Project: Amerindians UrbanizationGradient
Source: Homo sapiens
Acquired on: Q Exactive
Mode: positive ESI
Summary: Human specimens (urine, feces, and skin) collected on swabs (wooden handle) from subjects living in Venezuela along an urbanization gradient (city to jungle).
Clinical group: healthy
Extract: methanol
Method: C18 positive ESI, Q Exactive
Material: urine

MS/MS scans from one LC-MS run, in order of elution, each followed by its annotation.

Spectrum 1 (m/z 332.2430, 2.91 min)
57.034; 2 | 60.081; 14 C3H10N+ | 69.070; 3 | 79.054; 1 | 81.070; 2 | 83.086; 1 | 85.029; 100 C4H5O2+ | 86.032; 2 | 93.070; 3 | 95.086; 2 | 97.065; 3 | 103.039; 3 | 107.086; 3 | 109.101; 1 | 135.117; 16 C10H15+ (C7H19NO5 lost) | 144.102; 4 | 153.127; 19 C10H17O+ (C7H17NO4 lost) | 171.138; 9 C10H19O2+ (C7H15NO3 lost) | 207.065; 1 | 255.159; 9 C14H23O4+ (C3H11NO lost) | 332.243; 64 C17H34NO5+ (precursor)
-> Level 3: CAR 10:0;O | C17H33NO5 | [M+H]+.

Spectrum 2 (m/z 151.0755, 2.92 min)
55.055; 1 | 67.055; 8 C5H7+ (C4H4O2 lost) | 69.034; 2 C4H5O+ (C5H6O lost) | 79.054; 2 C6H7+ (C3H4O2 lost) | 81.070; 3 C6H9+ (C3H2O2 lost) | 83.049; 1 | 91.054; 2 C7H7+ (C2H4O2 lost) | 93.070; 4 C7H9+ (C2H2O2 lost) | 95.049; 2 C6H7O+ (C3H4O lost) | 95.086; 19 C7H11+ (C2O2 lost) | 105.070; 7 C8H9+ (CH2O2 lost) | 107.086; 2 C8H11+ (CO2 lost) | 108.057; 3 | 109.065; 2 C7H9O+ (C2H2O lost) | 109.101; 1 | 121.065; 1 | 123.026; 3 | 123.045; 1 | 123.081; 32 C8H11O+ (CO lost) | 124.084; 2 | 133.101; 2 | 151.076; 100 C9H11O2+ (precursor)
-> Composition C9H11O2+; not identified further. Possibly formed in the source.

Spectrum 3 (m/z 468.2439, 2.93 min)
93.070; 5 C7H9+ | 107.086; 2 | 111.080; 2 | 119.086; 6 C9H11+ | 121.101; 2 | 123.080; 7 C8H11O+ | 125.060; 4 | 133.065; 8 C9H9O+ | 137.060; 6 C8H9O2+ | 137.096; 4 C9H13O+ | 141.018; 3 | 163.076; 2 | 175.148; 10 C13H19+ | 185.133; 8 C14H17+ | 193.159; 2 | 203.143; 21 C14H19O+ | 221.154; 100 C14H21O2+ | 222.157; 5 | 239.164; 24 C14H23O3+ | 257.175; 61 C14H25O4+ | 258.178; 3 | 275.185; 4
-> C20H38NO11+; most likely C20H34O11 as [M+NH4]+. No structure assigned. Class: Fatty Acyls.

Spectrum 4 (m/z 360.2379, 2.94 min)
60.081; 24 C3H10N+ | 69.070; 8 C5H9+ | 81.070; 11 C6H9+ | 85.029; 95 C4H5O2+ | 93.070; 6 C7H9+ | 95.086; 10 C7H11+ | 97.065; 6 C6H9O+ | 107.086; 8 C8H11+ | 119.086; 6 C9H11+ | 135.117; 27 C10H15+ | 137.060; 63 C8H9O2+ | 138.063; 14 | 144.102; 7 C7H14NO2+ | 151.076; 8 C9H11O2+ | 153.128; 48 C10H17O+ | 171.138; 10 C10H19O2+ (C8H15NO4 lost) | 185.117; 33 C10H17O3+ (C8H17NO3 lost) | 199.133; 8 C11H19O3+ (C7H15NO3 lost) | 217.144; 47 C11H21O4+ (C7H13NO2 lost) | 255.159; 10 C14H23O4+ (C4H11NO2 lost) | 301.164; 16 C15H25O6+ (C3H9N lost) | 360.238; 100 C18H34NO6+ (precursor)
-> Fragments are those of a acylcarnitine. Mass fits CAR 11:1;O2, C18H33NO6, as [M+H]+.

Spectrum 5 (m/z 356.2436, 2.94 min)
58.066; 71 C3H8N+ | 59.073; 100 | 60.081; 12 C3H10N+ | 71.049; 4 C4H7O+ | 79.054; 4 C6H7+ | 81.070; 13 C6H9+ | 85.029; 86 C4H5O2+ | 93.070; 13 C7H9+ | 95.086; 13 C7H11+ | 107.086; 10 C8H11+ | 121.065; 11 C8H9O+ | 121.101; 4 C9H13+ | 135.117; 15 C10H15+ | 144.102; 7 C7H14NO2+ | 149.060; 24 C9H9O2+ | 149.133; 8 C11H17+ | 153.055; 10 C8H9O3+ | 159.117; 5 C12H15+ (C7H19NO5 lost) | 177.128; 7 C12H17O+ (C7H17NO4 lost) | 181.086; 57 C10H13O3+ (C9H21NO2 lost) | 195.138; 6 C12H19O2+ (C7H15NO3 lost) | 356.244; 88 C19H34NO5+ (precursor)
-> Fragments are those of a acylcarnitine. Mass fits CAR 12:2;O, C19H33NO5, as [M+H]+.
